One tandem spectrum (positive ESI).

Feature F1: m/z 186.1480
strong (>30%): 112.1116 [C7H14N+ (loss of C3H6O2)] 154.1220 [C9H16NO+ (loss of CH4O)]
medium (5-30%): 83.0490 [C5H7O+] 84.9594 186.1481 [C10H20NO2+ (precursor)]
weak (<5%): 102.9699 112.0755 128.1067
Best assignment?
Composition C10H20NO2+; not identified further. It comes off at 1.9 min.

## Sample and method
Source given for the study: environmental samples
MS platform: Q Exactive
Preparation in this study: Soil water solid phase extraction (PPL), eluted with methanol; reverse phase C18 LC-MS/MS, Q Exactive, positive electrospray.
Extract: solid phase extraction (PPL), methanol
Material: soil dissolved organic matter
Method: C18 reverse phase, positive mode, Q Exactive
Setting: Amazon rain-forest soil
Project: Soil DOM
